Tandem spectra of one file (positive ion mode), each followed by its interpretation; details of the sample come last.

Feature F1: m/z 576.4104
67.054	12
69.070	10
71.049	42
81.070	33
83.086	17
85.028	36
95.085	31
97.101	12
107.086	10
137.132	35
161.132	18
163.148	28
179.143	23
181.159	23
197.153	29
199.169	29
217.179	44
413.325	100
Ion C30H58NO9+, likely [M+NH4]+ of C30H54O9; structure open. RT 8.7 min.
Annotated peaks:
- 413.325 = C24H45O5+ (loss of C6H13NO4)
- 217.179 = C12H25O3+
- 199.169 = C12H23O2+
- 197.153 = C12H21O2+
- 181.159 = C12H21O+
- 179.143 = C12H19O+
- 163.148 = C12H19+
- 161.132 = C12H17+
- 137.132 = C10H17+
- 107.086 = C8H11+
- 97.101 = C7H13+
- 95.085 = C7H11+
- 85.028 = C4H5O2+
- 83.086 = C6H11+
- 81.070 = C6H9+
- 71.049 = C4H7O+
- 69.070 = C5H9+
- 67.054 = C5H7+

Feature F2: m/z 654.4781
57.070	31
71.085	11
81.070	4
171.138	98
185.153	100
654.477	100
Ion C33H68NO11+, likely [M+NH4]+ of C33H64O11; structure open. Likely class: Fatty Acyls. RT 8.7 min.
Annotated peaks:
- 654.477 = C33H68NO11+ (precursor)
- 185.153 = C11H21O2+
- 171.138 = C10H19O2+
- 81.070 = C6H9+
- 71.085 = C5H11+
- 57.070 = C4H9+
Chance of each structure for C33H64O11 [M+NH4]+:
- 48% CCCCCCCCC(=O)OCCOCCOCCOCCOCCOCCOCCOCCOC(=O)CCCCCCC
- 9% CCCCCCCCC(=O)OCCOCCOCCOCCOCCOCCOCCOCCOC(=O)C(CC)CCCC
- 43% other

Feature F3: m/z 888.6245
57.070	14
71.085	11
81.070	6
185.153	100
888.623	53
Ion C44H90NO16+, likely [M+NH4]+ of C44H86O16; structure open. RT 8.8 min.
Annotated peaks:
- 888.623 = C44H90NO16+ (precursor)
- 185.153 = C11H21O2+
- 81.070 = C6H9+
- 71.085 = C5H11+
- 57.070 = C4H9+
Chance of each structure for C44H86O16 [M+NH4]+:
- 20% CCCCCCCCC(=O)OCCOCCOCCOCCOCCOCCOCCOCCOCCOCCOCCOCCOCCOC(=O)CCCCCCCC (in silico)
- 80% other

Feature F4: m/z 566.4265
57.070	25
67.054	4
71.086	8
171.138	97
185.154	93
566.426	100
The ion is C29H60NO9+. RT 8.8 min.
Annotated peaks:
- 566.426 = C29H60NO9+ (precursor)
- 185.154 = C11H21O2+
- 171.138 = C10H19O2+
- 71.086 = C5H11+
- 67.054 = C5H7+
- 57.070 = C4H9+

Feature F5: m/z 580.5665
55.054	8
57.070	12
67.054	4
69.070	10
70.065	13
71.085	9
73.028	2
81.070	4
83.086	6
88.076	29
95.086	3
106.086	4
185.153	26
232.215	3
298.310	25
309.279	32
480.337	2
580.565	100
The ion is C37H74NO3+. RT 8.9 min.
Annotated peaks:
- 580.565 = C37H74NO3+ (precursor)
- 309.279 = C20H37O2+
- 298.310 = C19H40NO+
- 185.153 = C11H21O2+
- 106.086 = C4H12NO2+
- 95.086 = C7H11+
- 88.076 = C4H10NO+
- 83.086 = C6H11+
- 81.070 = C6H9+
- 73.028 = C3H5O2+
- 71.085 = C5H11+
- 70.065 = C4H8N+
- 69.070 = C5H9+
- 67.054 = C5H7+
- 57.070 = C4H9+
- 55.054 = C4H7+
Chance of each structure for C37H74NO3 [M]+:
- 12% CCCCCCCCC=CCCCCCCCC(=O)OCC[N+](C)(CCO)CCCCCCCCCCCCCC (in silico)
- 88% other

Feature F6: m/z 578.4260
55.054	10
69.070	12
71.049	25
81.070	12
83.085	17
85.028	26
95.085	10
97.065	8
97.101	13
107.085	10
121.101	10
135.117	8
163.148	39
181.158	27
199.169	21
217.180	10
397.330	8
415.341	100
Ion C30H60NO9+, likely [M+NH4]+ of C30H56O9; structure open. Likely class: Fatty Acyls. RT 8.9 min.
Annotated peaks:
- 415.341 = C24H47O5+ (loss of C6H13NO4)
- 397.330 = C24H45O4+ (loss of C6H15NO5)
- 217.180 = C12H25O3+
- 199.169 = C12H23O2+
- 181.158 = C12H21O+
- 163.148 = C12H19+
- 135.117 = C10H15+
- 121.101 = C9H13+
- 107.085 = C8H11+
- 97.101 = C7H13+
- 97.065 = C6H9O+
- 95.085 = C7H11+
- 85.028 = C4H5O2+
- 83.085 = C6H11+
- 81.070 = C6H9+
- 71.049 = C4H7O+
- 69.070 = C5H9+
- 55.054 = C4H7+
Chance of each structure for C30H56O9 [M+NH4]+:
- 27% CCCCCCCCCC(CC(=O)O)OC(=O)CC(CCCCCCCCC)OC1OC(C)C(O)C(O)C1O
- 73% other

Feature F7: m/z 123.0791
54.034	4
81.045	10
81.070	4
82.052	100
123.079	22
No annotation. RT 8.9 min.

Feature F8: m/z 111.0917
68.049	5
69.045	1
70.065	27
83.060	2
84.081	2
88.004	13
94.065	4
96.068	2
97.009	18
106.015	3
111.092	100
The ion is C6H11N2+. RT 9.0 min.
Annotated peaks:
- 111.092 = C6H11N2+ (precursor)
- 94.065 = C6H8N+ (loss of NH3)
- 84.081 = C5H10N+ (loss of HCN)
- 83.060 = C4H7N2+ (loss of C2H4)
- 70.065 = C4H8N+ (loss of C2H3N)
- 69.045 = C3H5N2+ (loss of C3H6)
- 68.049 = C4H6N+ (loss of C2H5N)

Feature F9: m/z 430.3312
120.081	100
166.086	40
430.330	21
Ion C27H44NO3+, likely [M+H]+ of C27H43NO3; structure open. RT 9.0 min.
Annotated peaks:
- 430.330 = C27H44NO3+ (precursor)
- 166.086 = C9H12NO2+
- 120.081 = C8H10N+

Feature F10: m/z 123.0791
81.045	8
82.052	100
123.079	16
No annotation. RT 9.1 min.

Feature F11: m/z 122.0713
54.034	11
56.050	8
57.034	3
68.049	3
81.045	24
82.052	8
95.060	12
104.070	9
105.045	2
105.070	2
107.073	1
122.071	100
The ion is C6H8N3+. RT 9.1 min.
Annotated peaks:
- 122.071 = C6H8N3+ (precursor)
- 105.045 = C6H5N2+ (loss of NH3)
- 95.060 = C5H7N2+ (loss of HCN)
- 81.045 = C4H5N2+ (loss of C2H3N)
- 68.049 = C4H6N+ (loss of C2H2N2)
- 56.050 = C3H6N+ (loss of C3H2N2)
- 54.034 = C3H4N+ (loss of C3H4N2)

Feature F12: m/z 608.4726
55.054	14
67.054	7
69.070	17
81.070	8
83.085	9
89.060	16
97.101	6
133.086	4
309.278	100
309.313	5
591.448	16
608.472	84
Ion C32H66NO9+, likely [M+NH4]+ of C32H62O9; structure open. RT 9.1 min.
Annotated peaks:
- 608.472 = C32H66NO9+ (precursor)
- 591.448 = C32H63O9+ (loss of NH3)
- 309.278 = C20H37O2+
- 97.101 = C7H13+
- 83.085 = C6H11+
- 81.070 = C6H9+
- 69.070 = C5H9+
- 67.054 = C5H7+
- 55.054 = C4H7+
Chance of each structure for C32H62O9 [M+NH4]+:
- 18% CCCCCCCCC=CCCCCCCCC(=O)OCCOCCOCCOCCOCCOCCOCCO (in silico)
- 82% other

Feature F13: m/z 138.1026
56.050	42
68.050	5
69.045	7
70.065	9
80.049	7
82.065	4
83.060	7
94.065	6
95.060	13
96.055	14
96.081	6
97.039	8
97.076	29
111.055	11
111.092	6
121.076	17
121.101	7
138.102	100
The ion is C7H12N3+. RT 9.2 min.
Annotated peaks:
- 138.102 = C7H12N3+ (precursor)
- 121.076 = C7H9N2+ (loss of NH3)
- 111.092 = C6H11N2+ (loss of HCN)
- 97.076 = C5H9N2+ (loss of C2H3N)
- 96.081 = C6H10N+ (loss of CH2N2)
- 96.055 = C4H6N3+ (loss of C3H6)
- 95.060 = C5H7N2+ (loss of C2H5N)
- 94.065 = C6H8N+ (loss of CH4N2)
- 83.060 = C4H7N2+ (loss of C3H5N)
- 82.065 = C5H8N+ (loss of C2H4N2)
- 80.049 = C5H6N+ (loss of C2H6N2)
- 70.065 = C4H8N+ (loss of C3H4N2)
- 69.045 = C3H5N2+ (loss of C4H7N)
- 68.050 = C4H6N+ (loss of C3H6N2)
- 56.050 = C3H6N+ (loss of C4H6N2)

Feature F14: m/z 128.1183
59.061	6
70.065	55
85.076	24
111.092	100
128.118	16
The ion is C6H14N3+. RT 9.3 min.
Annotated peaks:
- 128.118 = C6H14N3+ (precursor)
- 111.092 = C6H11N2+ (loss of NH3)
- 85.076 = C4H9N2+ (loss of C2H5N)
- 70.065 = C4H8N+ (loss of C2H6N2)
- 59.061 = C2H7N2+ (loss of C4H7N)
Chance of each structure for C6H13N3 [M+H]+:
- 10% 2-(2-methyl-4,5-dihydroimidazol-1-yl)ethanamine, CC1=NCCN1CCN
- 90% other

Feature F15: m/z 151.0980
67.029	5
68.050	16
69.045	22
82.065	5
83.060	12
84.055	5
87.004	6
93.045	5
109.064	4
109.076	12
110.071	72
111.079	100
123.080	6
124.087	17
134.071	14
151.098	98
The ion is C7H11N4+. RT 9.3 min.
Annotated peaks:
- 151.098 = C7H11N4+ (precursor)
- 134.071 = C7H8N3+ (loss of NH3)
- 124.087 = C6H10N3+ (loss of HCN)
- 110.071 = C5H8N3+ (loss of C2H3N)
- 109.076 = C6H9N2+ (loss of CH2N2)
- 93.045 = C5H5N2+ (loss of C2H6N2)
- 84.055 = C3H6N3+ (loss of C4H5N)
- 83.060 = C4H7N2+ (loss of C3H4N2)
- 82.065 = C5H8N+ (loss of C2H3N3)
- 69.045 = C3H5N2+ (loss of C4H6N2)
- 68.050 = C4H6N+ (loss of C3H5N3)
- 67.029 = C3H3N2+ (loss of C4H8N2)

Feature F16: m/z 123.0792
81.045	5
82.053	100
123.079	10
Unknown. RT 9.4 min.

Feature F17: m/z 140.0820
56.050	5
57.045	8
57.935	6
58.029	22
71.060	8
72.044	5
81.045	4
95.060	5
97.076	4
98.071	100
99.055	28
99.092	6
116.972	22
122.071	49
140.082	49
Ion C6H10N3O+, likely [M+H]+ of C6H9N3O; structure open. RT 9.4 min.
Annotated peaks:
- 140.082 = C6H10N3O+ (precursor)
- 122.071 = C6H8N3+ (loss of H2O)
- 99.055 = C4H7N2O+ (loss of C2H3N)
- 98.071 = C4H8N3+ (loss of C2H2O)
- 97.076 = C5H9N2+ (loss of HNCO)
- 95.060 = C5H7N2+ (loss of CH3NO)
- 81.045 = C4H5N2+ (loss of C2H5NO)
- 72.044 = C3H6NO+ (loss of C3H4N2)
- 71.060 = C3H7N2+ (loss of C3H3NO)
- 58.029 = C2H4NO+ (loss of C4H6N2)
- 57.045 = C2H5N2+ (loss of C4H5NO)
- 56.050 = C3H6N+ (loss of C3H4N2O)

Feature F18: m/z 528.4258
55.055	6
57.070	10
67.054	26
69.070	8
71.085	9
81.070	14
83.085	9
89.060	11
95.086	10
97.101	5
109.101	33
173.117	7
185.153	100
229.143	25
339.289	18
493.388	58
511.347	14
The ion is C30H58NO6+. RT 9.4 min.
Annotated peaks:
- 493.388 = C30H53O5+ (loss of H2O + NH3)
- 339.289 = C21H39O3+ (loss of C9H19NO3)
- 229.143 = C12H21O4+
- 185.153 = C11H21O2+
- 173.117 = C9H17O3+
- 109.101 = C8H13+
- 97.101 = C7H13+
- 95.086 = C7H11+
- 83.085 = C6H11+
- 81.070 = C6H9+
- 71.085 = C5H11+
- 69.070 = C5H9+
- 67.054 = C5H7+
- 57.070 = C4H9+
- 55.055 = C4H7+

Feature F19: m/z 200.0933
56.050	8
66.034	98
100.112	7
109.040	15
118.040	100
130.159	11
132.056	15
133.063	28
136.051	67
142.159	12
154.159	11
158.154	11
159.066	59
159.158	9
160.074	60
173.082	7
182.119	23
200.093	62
The ion is C10H10N5+. RT 9.6 min.
Annotated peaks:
- 200.093 = C10H10N5+ (precursor)
- 173.082 = C9H9N4+ (loss of HCN)
- 160.074 = C8H8N4+•
- 159.066 = C8H7N4+ (loss of C2H3N)
- 133.063 = C7H7N3+•
- 132.056 = C7H6N3+ (loss of C3H4N2)
- 118.040 = C6H4N3+ (loss of C4H6N2)
- 66.034 = C4H4N+ (loss of C6H6N4)
- 56.050 = C3H6N+ (loss of C7H4N4)

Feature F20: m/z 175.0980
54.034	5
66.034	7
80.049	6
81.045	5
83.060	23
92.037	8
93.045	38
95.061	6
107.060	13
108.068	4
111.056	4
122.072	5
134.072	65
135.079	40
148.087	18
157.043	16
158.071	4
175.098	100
The ion is C9H11N4+. RT 9.6 min.
Annotated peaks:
- 175.098 = C9H11N4+ (precursor)
- 158.071 = C9H8N3+ (loss of NH3)
- 148.087 = C8H10N3+ (loss of HCN)
- 135.079 = C7H9N3+•
- 134.072 = C7H8N3+ (loss of C2H3N)
- 122.072 = C6H8N3+ (loss of C3H3N)
- 107.060 = C6H7N2+ (loss of C3H4N2)
- 95.061 = C5H7N2+ (loss of C4H4N2)
- 93.045 = C5H5N2+ (loss of C4H6N2)
- 92.037 = C5H4N2+•
- 83.060 = C4H7N2+ (loss of C5H4N2)
- 81.045 = C4H5N2+ (loss of C5H6N2)
- 80.049 = C5H6N+ (loss of C4H5N3)
- 66.034 = C4H4N+ (loss of C5H7N3)
- 54.034 = C3H4N+ (loss of C6H7N3)

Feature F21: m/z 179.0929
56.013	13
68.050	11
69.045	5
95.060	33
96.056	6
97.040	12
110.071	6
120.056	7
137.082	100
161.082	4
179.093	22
The ion is C8H11N4O+. RT 9.6 min.
Annotated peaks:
- 179.093 = C8H11N4O+ (precursor)
- 161.082 = C8H9N4+ (loss of H2O)
- 137.082 = C6H9N4+ (loss of C2H2O)
- 120.056 = C6H6N3+ (loss of C2H5NO)
- 110.071 = C5H8N3+ (loss of C3H3NO)
- 97.040 = C4H5N2O+ (loss of C4H6N2)
- 96.056 = C4H6N3+ (loss of C4H5NO)
- 95.060 = C5H7N2+ (loss of C3H4N2O)
- 69.045 = C3H5N2+ (loss of C5H6N2O)
- 68.050 = C4H6N+ (loss of C4H5N3O)
- 56.013 = C2H2NO+ (loss of C6H9N3)

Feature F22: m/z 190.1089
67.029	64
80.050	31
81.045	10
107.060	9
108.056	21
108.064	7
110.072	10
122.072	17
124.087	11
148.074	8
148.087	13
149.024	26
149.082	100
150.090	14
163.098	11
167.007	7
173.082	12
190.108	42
The ion is C9H12N5+. RT 9.7 min.
Annotated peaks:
- 190.108 = C9H12N5+ (precursor)
- 173.082 = C9H9N4+ (loss of NH3)
- 163.098 = C8H11N4+ (loss of HCN)
- 150.090 = C7H10N4+•
- 149.082 = C7H9N4+ (loss of C2H3N)
- 148.087 = C8H10N3+ (loss of CH2N2)
- 124.087 = C6H10N3+ (loss of C3H2N2)
- 122.072 = C6H8N3+ (loss of C3H4N2)
- 110.072 = C5H8N3+ (loss of C4H4N2)
- 108.056 = C5H6N3+ (loss of C4H6N2)
- 107.060 = C6H7N2+ (loss of C3H5N3)
- 81.045 = C4H5N2+ (loss of C5H7N3)
- 80.050 = C5H6N+ (loss of C4H6N4)
- 67.029 = C3H3N2+ (loss of C6H9N3)

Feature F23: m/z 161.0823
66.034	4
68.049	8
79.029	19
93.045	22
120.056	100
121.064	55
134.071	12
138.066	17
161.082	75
The ion is C8H9N4+. RT 9.7 min.
Annotated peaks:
- 161.082 = C8H9N4+ (precursor)
- 134.071 = C7H8N3+ (loss of HCN)
- 121.064 = C6H7N3+•
- 120.056 = C6H6N3+ (loss of C2H3N)
- 93.045 = C5H5N2+ (loss of C3H4N2)
- 79.029 = C4H3N2+ (loss of C4H6N2)
- 68.049 = C4H6N+ (loss of C4H3N3)
- 66.034 = C4H4N+ (loss of C4H5N3)

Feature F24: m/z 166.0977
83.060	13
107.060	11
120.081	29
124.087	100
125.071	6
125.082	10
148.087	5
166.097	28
The ion is C8H12N3O+. RT 9.7 min.
Annotated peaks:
- 166.097 = C8H12N3O+ (precursor)
- 148.087 = C8H10N3+ (loss of H2O)
- 125.071 = C6H9N2O+ (loss of C2H3N)
- 124.087 = C6H10N3+ (loss of C2H2O)
- 107.060 = C6H7N2+ (loss of C2H5NO)
- 83.060 = C4H7N2+ (loss of C4H5NO)

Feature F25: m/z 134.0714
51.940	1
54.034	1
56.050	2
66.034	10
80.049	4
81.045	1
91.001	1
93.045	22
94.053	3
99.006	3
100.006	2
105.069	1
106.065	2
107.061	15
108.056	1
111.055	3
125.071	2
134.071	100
The ion is C7H8N3+. RT 9.8 min.
Annotated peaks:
- 134.071 = C7H8N3+ (precursor)
- 108.056 = C5H6N3+ (loss of C2H2)
- 107.061 = C6H7N2+ (loss of HCN)
- 94.053 = C5H6N2+•
- 93.045 = C5H5N2+ (loss of C2H3N)
- 81.045 = C4H5N2+ (loss of C3H3N)
- 80.049 = C5H6N+ (loss of C2H2N2)
- 66.034 = C4H4N+ (loss of C3H4N2)
- 56.050 = C3H6N+ (loss of C4H2N2)
- 54.034 = C3H4N+ (loss of C4H4N2)

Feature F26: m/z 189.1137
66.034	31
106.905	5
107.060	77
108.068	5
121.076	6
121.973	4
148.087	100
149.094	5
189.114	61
The ion is C10H13N4+. RT 9.8 min.
Annotated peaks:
- 189.114 = C10H13N4+ (precursor)
- 148.087 = C8H10N3+ (loss of C2H3N)
- 121.076 = C7H9N2+ (loss of C3H4N2)
- 107.060 = C6H7N2+ (loss of C4H6N2)
- 66.034 = C4H4N+ (loss of C6H9N3)

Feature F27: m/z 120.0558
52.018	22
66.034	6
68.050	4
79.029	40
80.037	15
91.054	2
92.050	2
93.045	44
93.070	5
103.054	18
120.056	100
The ion is C6H6N3+. RT 9.9 min.
Annotated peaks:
- 120.056 = C6H6N3+ (precursor)
- 93.045 = C5H5N2+ (loss of HCN)
- 80.037 = C4H4N2+•
- 79.029 = C4H3N2+ (loss of C2H3N)
- 66.034 = C4H4N+ (loss of C2H2N2)
- 52.018 = C3H2N+ (loss of C3H4N2)

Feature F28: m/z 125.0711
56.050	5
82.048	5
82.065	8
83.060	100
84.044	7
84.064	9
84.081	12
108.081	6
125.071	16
The ion is C6H9N2O+. RT 9.9 min.
Annotated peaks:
- 125.071 = C6H9N2O+ (precursor)
- 84.044 = C4H6NO+ (loss of C2H3N)
- 83.060 = C4H7N2+ (loss of C2H2O)
- 82.065 = C5H8N+ (loss of HNCO)
- 56.050 = C3H6N+ (loss of C3H3NO)

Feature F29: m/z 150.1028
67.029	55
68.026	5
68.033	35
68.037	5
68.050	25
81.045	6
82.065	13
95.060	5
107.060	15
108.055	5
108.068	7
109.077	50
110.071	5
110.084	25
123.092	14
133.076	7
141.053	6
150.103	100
The ion is C8H12N3+. RT 9.9 min.
Annotated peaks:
- 150.103 = C8H12N3+ (precursor)
- 133.076 = C8H9N2+ (loss of NH3)
- 123.092 = C7H11N2+ (loss of HCN)
- 110.071 = C5H8N3+ (loss of C3H4)
- 109.077 = C6H9N2+ (loss of C2H3N)
- 108.068 = C6H8N2+•
- 108.055 = C5H6N3+ (loss of C3H6)
- 107.060 = C6H7N2+ (loss of C2H5N)
- 95.060 = C5H7N2+ (loss of C3H5N)
- 82.065 = C5H8N+ (loss of C3H4N2)
- 81.045 = C4H5N2+ (loss of C4H7N)
- 68.050 = C4H6N+ (loss of C4H6N2)
- 67.029 = C3H3N2+ (loss of C5H9N)

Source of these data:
Species: Pseudomonas aeruginosa
Acquired on: Q Exactive
Medium: Lysogeny Broth (LB)
Health: cystic fibrosis clinical isolate
Material: culture
Strain: isolate VVP3
Extract: methanol
Study: P aeruginosa specialized metabolome
Tags: cystic fibrosis, pseudomonas
